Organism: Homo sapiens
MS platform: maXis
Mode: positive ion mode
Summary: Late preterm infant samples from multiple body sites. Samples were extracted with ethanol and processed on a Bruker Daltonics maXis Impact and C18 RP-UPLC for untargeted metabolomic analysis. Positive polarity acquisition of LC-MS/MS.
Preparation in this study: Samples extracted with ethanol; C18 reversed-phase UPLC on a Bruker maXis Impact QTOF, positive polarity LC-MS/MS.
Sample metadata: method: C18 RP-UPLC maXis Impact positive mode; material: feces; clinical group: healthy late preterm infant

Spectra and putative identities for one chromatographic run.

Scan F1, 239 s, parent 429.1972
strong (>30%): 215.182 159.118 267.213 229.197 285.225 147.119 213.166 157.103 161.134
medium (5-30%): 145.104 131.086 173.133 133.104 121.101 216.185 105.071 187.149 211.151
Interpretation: Likely formula C21H32O7S ([M+H]+, ion C21H33O7S+). Estimated probability 0.91.
Peaks:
- m/z 105.071 C8H9+
- m/z 121.101 C9H13+
- m/z 131.086 C10H11+
- m/z 145.104 C11H13+
- m/z 147.119 C11H15+
- m/z 157.103 C12H13+
- m/z 159.118 C12H15+
- m/z 161.134 C12H17+
- m/z 173.133 C13H17+
- m/z 187.149 C14H19+
- m/z 213.166 C16H21+
- m/z 229.197 C17H25+

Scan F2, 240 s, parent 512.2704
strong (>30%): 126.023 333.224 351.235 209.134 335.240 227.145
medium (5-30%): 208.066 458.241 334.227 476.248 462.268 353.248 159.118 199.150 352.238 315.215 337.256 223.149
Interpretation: Composition C26H42NO7S+; not identified further. Class: Steroids and steroid derivatives. Estimated probability 0.99.
Peaks:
- m/z 126.023 C2H8NO3S+
- m/z 159.118 C12H15+
- m/z 199.150 C15H19+
- m/z 208.066 C7H14NO4S+
- m/z 209.134 C16H17+
- m/z 223.149 C17H19+
- m/z 353.248 C24H33O2+
- m/z 458.241 C26H36NO4S+ (loss of 3 H2O)
- m/z 476.248 C26H38NO5S+ (loss of 2 H2O)
Chance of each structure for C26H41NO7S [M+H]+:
- 8% CC(CCC(=O)NCCS(=O)(=O)O)C1CCC2C3C(O)CC4=CC(=O)CCC4(C)C3CC(O)C12C (in silico)
- 3% CC(CCC(=O)NCCS(=O)(=O)O)C1CC(=O)C2=C3CCC4CC(O)CCC4(C)C3CC(O)C21C (in silico)
- 89% not listed

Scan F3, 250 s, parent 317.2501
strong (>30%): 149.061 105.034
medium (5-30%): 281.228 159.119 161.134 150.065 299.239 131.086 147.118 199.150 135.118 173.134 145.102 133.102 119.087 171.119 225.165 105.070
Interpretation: Composition C21H33O2+; not identified further. Estimated probability 0.97.
Peaks:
- m/z 105.034 C7H5O+
- m/z 105.070 C8H9+
- m/z 119.087 C9H11+
- m/z 131.086 C10H11+
- m/z 133.102 C10H13+
- m/z 135.118 C10H15+
- m/z 145.102 C11H13+
- m/z 147.118 C11H15+
- m/z 149.061 C9H9O2+
- m/z 159.119 C12H15+
- m/z 161.134 C12H17+
- m/z 171.119 C13H15+
- m/z 173.134 C13H17+
- m/z 199.150 C15H19+
- m/z 281.228 C21H29+ (loss of 2 H2O)
- m/z 299.239 C21H31O+ (loss of H2O)

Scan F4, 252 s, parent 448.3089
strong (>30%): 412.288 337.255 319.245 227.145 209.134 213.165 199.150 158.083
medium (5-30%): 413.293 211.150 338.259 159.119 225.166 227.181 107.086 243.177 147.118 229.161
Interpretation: [M+H-H2O]+ of glycocholic acid (C26H43NO6); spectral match. CC(CCC(=O)NCC(=O)O)C1CCC2C3C(O)CC4CC(O)CCC4(C)C3CC(O)C12C. Belongs to Steroids and steroid derivatives.
Peaks:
- m/z 147.118 C11H15+
- m/z 158.083 C7H12NO3+
- m/z 159.119 C12H15+
- m/z 199.150 C15H19+
- m/z 209.134 C16H17+
- m/z 211.150 C16H19+
- m/z 213.165 C16H21+
- m/z 225.166 C17H21+
- m/z 227.145 C16H19O+
- m/z 227.181 C17H23+
- m/z 229.161 C16H21O+
- m/z 243.177 C17H23O+
- m/z 319.245 C24H31+
- m/z 337.255 C24H33O+
- m/z 412.288 C26H38NO3+ (loss of 2 H2O)

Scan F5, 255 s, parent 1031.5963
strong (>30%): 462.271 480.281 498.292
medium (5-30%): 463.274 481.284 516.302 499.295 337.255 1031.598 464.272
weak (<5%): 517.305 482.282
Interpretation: Composition C52H91N2O14S2+; not identified further. Estimated probability 1.00.

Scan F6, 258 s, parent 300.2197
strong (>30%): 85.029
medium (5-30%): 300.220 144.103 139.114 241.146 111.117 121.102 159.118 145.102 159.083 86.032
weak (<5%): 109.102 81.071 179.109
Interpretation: Level 3: CAR 9:1 | C16H29NO4 | [M+H]+.
Peaks:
- m/z 81.071 C6H9+
- m/z 85.029 C4H5O2+
- m/z 109.102 C8H13+
- m/z 111.117 C8H15+
- m/z 121.102 C9H13+
- m/z 139.114 C9H15O+
- m/z 144.103 C7H14NO2+
- m/z 145.102 C11H13+
- m/z 159.083 C11H11O+
- m/z 159.118 C12H15+
- m/z 241.146 C13H21O4+ (loss of C3H9N)
- m/z 300.220 C16H30NO4+ precursor

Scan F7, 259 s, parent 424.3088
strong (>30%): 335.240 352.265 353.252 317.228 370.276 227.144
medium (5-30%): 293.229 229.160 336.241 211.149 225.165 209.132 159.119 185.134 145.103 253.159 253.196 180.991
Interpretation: Likely formula C24H41NO5 ([M+H]+, ion C24H42NO5+). Class: Steroids and steroid derivatives. Estimated probability 0.76.
Peaks:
- m/z 145.103 C11H13+
- m/z 159.119 C12H15+
- m/z 185.134 C14H17+
- m/z 209.132 C16H17+
- m/z 211.149 C16H19+
- m/z 225.165 C17H21+
- m/z 227.144 C16H19O+
- m/z 229.160 C16H21O+
- m/z 293.229 C22H29+
- m/z 335.240 C24H31O+ (loss of H11NO4)
- m/z 352.265 C24H34NO+ (loss of H8O4)
- m/z 353.252 C24H33O2+ (loss of H9NO3)
- m/z 370.276 C24H36NO2+ (loss of 3 H2O)
Chance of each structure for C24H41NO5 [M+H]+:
- 10% CC(CCC(N)=O)C1CCC2C3C(O)C(O)C4CC(O)CCC4(C)C3CC(O)C12C (in silico)
- 3% CC(CCC(N)=O)C1CCC2C3C(O)CC4CC(O)CC(O)C4(C)C3CC(O)C12C (in silico)
- 87% not listed

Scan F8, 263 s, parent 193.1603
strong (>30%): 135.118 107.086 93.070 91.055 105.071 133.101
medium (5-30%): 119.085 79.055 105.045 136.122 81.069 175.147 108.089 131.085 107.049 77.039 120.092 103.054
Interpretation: Composition C13H21O+; not identified further. Estimated probability 0.99.
Peaks:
- m/z 77.039 C6H5+
- m/z 79.055 C6H7+
- m/z 81.069 C6H9+
- m/z 91.055 C7H7+
- m/z 93.070 C7H9+
- m/z 103.054 C8H7+ (loss of C5H14O)
- m/z 105.071 C8H9+ (loss of C5H12O)
- m/z 107.049 C7H7O+ (loss of C6H14)
- m/z 107.086 C8H11+ (loss of C5H10O)
- m/z 119.085 C9H11+ (loss of C4H10O)
- m/z 131.085 C10H11+ (loss of C3H10O)
- m/z 133.101 C10H13+ (loss of C3H8O)
- m/z 135.118 C10H15+ (loss of C3H6O)

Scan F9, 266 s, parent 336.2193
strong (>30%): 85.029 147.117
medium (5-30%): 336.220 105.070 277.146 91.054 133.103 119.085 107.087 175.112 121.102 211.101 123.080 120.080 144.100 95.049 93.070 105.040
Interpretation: Composition C19H30NO4+; not identified further. Class: Fatty Acyls. Estimated probability 1.00.
Peaks:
- m/z 85.029 C4H5O2+
- m/z 91.054 C7H7+
- m/z 93.070 C7H9+
- m/z 95.049 C6H7O+
- m/z 105.070 C8H9+
- m/z 107.087 C8H11+
- m/z 119.085 C9H11+
- m/z 120.080 C8H10N+
- m/z 121.102 C9H13+
- m/z 123.080 C8H11O+
- m/z 133.103 C10H13+
- m/z 147.117 C11H15+
- m/z 175.112 C12H15O+
- m/z 277.146 C16H21O4+ (loss of C3H9N)
- m/z 336.220 C19H30NO4+ precursor

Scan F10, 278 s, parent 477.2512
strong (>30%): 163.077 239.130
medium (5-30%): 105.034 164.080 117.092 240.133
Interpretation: Composition C26H37O8+; not identified further. Class: Benzene and substituted derivatives. Estimated probability 0.99.
Peaks:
- m/z 105.034 C7H5O+
- m/z 117.092 C6H13O2+
- m/z 163.077 C10H11O2+
- m/z 239.130 C13H19O4+
Chance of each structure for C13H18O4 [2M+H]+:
- 30% 1-(2-hydroxypropoxy)propan-2-yl benzoate, CC(O)COCC(C)OC(=O)c1ccccc1
- 12% 3-(3-hydroxypropoxy)propyl benzoate, O=C(OCCCOCCCO)c1ccccc1
- 8% 1-(1-hydroxypropan-2-yloxy)propan-2-yl benzoate, CC(CO)OCC(C)OC(=O)c1ccccc1
- 7% 2-(2-hydroxypropoxy)propyl benzoate, CC(O)COC(C)COC(=O)c1ccccc1
- 43% not listed

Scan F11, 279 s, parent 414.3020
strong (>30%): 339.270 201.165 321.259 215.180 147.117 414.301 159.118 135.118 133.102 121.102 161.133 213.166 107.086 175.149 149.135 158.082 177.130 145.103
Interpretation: Composition C26H40NO3+; not identified further. Possibly formed in the source. Estimated probability 1.00.
Peaks:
- m/z 107.086 C8H11+
- m/z 121.102 C9H13+
- m/z 133.102 C10H13+
- m/z 135.118 C10H15+
- m/z 145.103 C11H13+
- m/z 147.117 C11H15+
- m/z 149.135 C11H17+
- m/z 158.082 C7H12NO3+
- m/z 159.118 C12H15+
- m/z 161.133 C12H17+
- m/z 175.149 C13H19+
- m/z 177.130 C12H17O+
- m/z 201.165 C15H21+
- m/z 213.166 C16H21+
- m/z 215.180 C16H23+
- m/z 321.259 C24H33+ (loss of C2H7NO3)
- m/z 339.270 C24H35O+ (loss of C2H5NO2)
- m/z 414.301 C26H40NO3+ precursor

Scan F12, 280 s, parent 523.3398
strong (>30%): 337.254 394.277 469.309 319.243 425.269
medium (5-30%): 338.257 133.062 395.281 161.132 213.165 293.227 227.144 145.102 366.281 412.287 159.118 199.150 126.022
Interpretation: Level 3: C28H46N2O7 | [M+H]+ | CC(CCC(=O)NCC(=O)NCC(=O)O)C1CCC2C3C(O)CC4CC(O)CCC4(C)C3CC(O)C12C or isomer.
Peaks:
- m/z 133.062 C4H9N2O3+
- m/z 159.118 C12H15+
- m/z 199.150 C15H19+
- m/z 213.165 C16H21+
- m/z 227.144 C16H19O+
- m/z 293.227 C17H29N2O2+
- m/z 319.243 C19H31N2O2+
- m/z 366.281 C25H36NO+
- m/z 394.277 C26H36NO2+
- m/z 412.287 C26H38NO3+
- m/z 469.309 C28H41N2O4+ (loss of 3 H2O)

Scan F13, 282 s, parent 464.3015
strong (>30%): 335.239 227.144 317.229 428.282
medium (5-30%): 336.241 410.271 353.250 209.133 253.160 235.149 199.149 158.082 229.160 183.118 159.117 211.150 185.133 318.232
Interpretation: Level 3: related to the [M+H]+ ion of glycocholic acid, CC(CCC(=O)NCC(=O)O)C1CCC2C3C(O)CC4CC(O)CCC4(C)C3CC(O)C12C, with -H2 (-2.0157 Da). So [M+H]+ of C26H41NO6. Most simply two fewer hydrogens (one more ring or double bond), position undetermined. The link is tentative.
Peaks:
- m/z 158.082 C7H12NO3+
- m/z 159.117 C12H15+
- m/z 183.118 C14H15+
- m/z 185.133 C14H17+
- m/z 199.149 C15H19+
- m/z 209.133 C16H17+
- m/z 211.150 C16H19+
- m/z 227.144 C16H19O+
- m/z 229.160 C16H21O+
- m/z 235.149 C18H19+
- m/z 253.160 C18H21O+
- m/z 317.229 C24H29+
- m/z 335.239 C24H31O+
- m/z 353.250 C24H33O2+
- m/z 410.271 C26H36NO3+ (loss of 3 H2O)
- m/z 428.282 C26H38NO4+ (loss of 2 H2O)

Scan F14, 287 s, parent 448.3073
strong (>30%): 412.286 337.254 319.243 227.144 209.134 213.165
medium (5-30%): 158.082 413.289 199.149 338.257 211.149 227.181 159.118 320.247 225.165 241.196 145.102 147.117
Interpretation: Composition C26H42NO5+; not identified further. Estimated probability 1.00.
Peaks:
- m/z 145.102 C11H13+
- m/z 147.117 C11H15+
- m/z 158.082 C7H12NO3+
- m/z 159.118 C12H15+
- m/z 199.149 C15H19+
- m/z 209.134 C16H17+
- m/z 211.149 C16H19+
- m/z 213.165 C16H21+
- m/z 225.165 C17H21+
- m/z 227.144 C16H19O+
- m/z 227.181 C17H23+
- m/z 241.196 C18H25+
- m/z 319.243 C24H31+
- m/z 337.254 C24H33O+
- m/z 412.286 C26H38NO3+ (loss of 2 H2O)

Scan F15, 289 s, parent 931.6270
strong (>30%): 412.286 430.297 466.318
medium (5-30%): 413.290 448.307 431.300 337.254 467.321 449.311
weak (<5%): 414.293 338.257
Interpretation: Composition C52H87N2O12+; not identified further. Estimated probability 1.00.
Peaks:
- m/z 412.286 C26H38NO3+
- m/z 430.297 C26H40NO4+
Chance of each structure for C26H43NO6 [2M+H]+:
- 30% glycocholic acid, CC(CCC(=O)NCC(=O)O)C1CCC2C3C(O)CC4CC(O)CCC4(C)C3CC(O)C12C
- 70% not listed

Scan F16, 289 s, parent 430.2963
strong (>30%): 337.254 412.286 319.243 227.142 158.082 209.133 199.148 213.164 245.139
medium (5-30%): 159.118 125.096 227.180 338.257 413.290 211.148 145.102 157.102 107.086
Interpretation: Composition C26H40NO4+; not identified further. Class: Steroids and steroid derivatives. Estimated probability 1.00. Co-elutes with F15, which gives this ion as a fragment: possibly formed in the source.
Peaks:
- m/z 107.086 C8H11+
- m/z 125.096 C8H13O+
- m/z 145.102 C11H13+
- m/z 157.102 C12H13+
- m/z 158.082 C7H12NO3+
- m/z 159.118 C12H15+
- m/z 199.148 C15H19+
- m/z 209.133 C16H17+
- m/z 211.148 C16H19+
- m/z 213.164 C16H21+
- m/z 227.142 C16H19O+
- m/z 227.180 C17H23+
- m/z 319.243 C24H31+
- m/z 337.254 C24H33O+ (loss of C2H7NO3)
- m/z 412.286 C26H38NO3+ (loss of H2O)

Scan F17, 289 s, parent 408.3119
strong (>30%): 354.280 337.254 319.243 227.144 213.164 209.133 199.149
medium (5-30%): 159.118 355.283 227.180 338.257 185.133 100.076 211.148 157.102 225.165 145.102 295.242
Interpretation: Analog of glycocholic acid (CC(CCC(=O)NCC(=O)O)C1CCC2C3C(O)CC4CC(O)CCC4(C)C3CC(O)C12C); mass difference -58.0055, -C2H2O2. So [M+H]+ of C24H41NO4. Treat the relationship as a lead only.
Peaks:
- m/z 100.076 C5H10NO+
- m/z 145.102 C11H13+
- m/z 157.102 C12H13+
- m/z 159.118 C12H15+
- m/z 185.133 C14H17+
- m/z 199.149 C15H19+
- m/z 209.133 C16H17+
- m/z 211.148 C16H19+
- m/z 213.164 C16H21+
- m/z 295.242 C22H31+
- m/z 319.243 C24H31+ (loss of H11NO4)
- m/z 337.254 C24H33O+ (loss of H9NO3)
- m/z 354.280 C24H36NO+ (loss of 3 H2O)

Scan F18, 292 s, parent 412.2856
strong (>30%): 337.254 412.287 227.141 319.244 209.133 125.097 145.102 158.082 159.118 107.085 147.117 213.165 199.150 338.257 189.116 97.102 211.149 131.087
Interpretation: Composition C26H38NO3+; not identified further. Possibly formed in the source. Estimated probability 0.99. Co-elutes with F15, which gives this ion as a fragment: possibly formed in the source.
Peaks:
- m/z 97.102 C7H13+
- m/z 107.085 C8H11+
- m/z 125.097 C8H13O+
- m/z 131.087 C10H11+
- m/z 145.102 C11H13+
- m/z 147.117 C11H15+
- m/z 158.082 C7H12NO3+
- m/z 159.118 C12H15+
- m/z 199.150 C15H19+
- m/z 209.133 C16H17+
- m/z 211.149 C16H19+
- m/z 213.165 C16H21+
- m/z 319.244 C24H31+ (loss of C2H7NO3)
- m/z 337.254 C24H33O+ (loss of C2H5NO2)
- m/z 412.287 C26H38NO3+ precursor

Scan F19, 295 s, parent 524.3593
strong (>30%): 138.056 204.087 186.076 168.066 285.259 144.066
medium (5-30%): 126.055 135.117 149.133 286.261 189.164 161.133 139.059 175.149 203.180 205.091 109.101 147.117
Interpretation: Likely formula C29H49NO7 ([M+H]+, ion C29H50NO7+). Estimated probability 0.96.
Peaks:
- m/z 109.101 C8H13+
- m/z 126.055 C6H8NO2+
- m/z 135.117 C10H15+
- m/z 138.056 C7H8NO2+
- m/z 144.066 C6H10NO3+
- m/z 147.117 C11H15+
- m/z 149.133 C11H17+
- m/z 161.133 C12H17+
- m/z 168.066 C8H10NO3+
- m/z 175.149 C13H19+
- m/z 186.076 C8H12NO4+
- m/z 189.164 C14H21+
- m/z 203.180 C15H23+
- m/z 204.087 C8H14NO5+
- m/z 285.259 C21H33+
Chance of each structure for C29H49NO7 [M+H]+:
- 8% CC(=O)NC1C(OC(C)C2CCC3C4CCC5CC(O)CCC5(C)C4CCC23C)OC(CO)C(O)C1O (in silico)
- 8% CC(=O)NC1C(OC2CCC3(C)C(CCC4C3CCC3(C)C(C(C)O)CCC43)C2)OC(CO)C(O)C1O (in silico)
- 84% not listed

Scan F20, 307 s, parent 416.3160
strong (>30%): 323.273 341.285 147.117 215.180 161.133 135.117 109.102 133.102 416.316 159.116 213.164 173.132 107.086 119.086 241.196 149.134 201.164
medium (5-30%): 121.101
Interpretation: Composition C26H42NO3+; not identified further. Class: Steroids and steroid derivatives. Estimated probability 1.00.
Peaks:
- m/z 107.086 C8H11+
- m/z 109.102 C8H13+
- m/z 119.086 C9H11+
- m/z 121.101 C9H13+
- m/z 133.102 C10H13+
- m/z 135.117 C10H15+
- m/z 147.117 C11H15+
- m/z 149.134 C11H17+
- m/z 159.116 C12H15+
- m/z 161.133 C12H17+
- m/z 173.132 C13H17+
- m/z 201.164 C15H21+
- m/z 213.164 C16H21+
- m/z 215.180 C16H23+
- m/z 241.196 C18H25+
- m/z 323.273 C24H35+ (loss of C2H7NO3)
- m/z 341.285 C24H37O+ (loss of C2H5NO2)
- m/z 416.316 C26H42NO3+ precursor
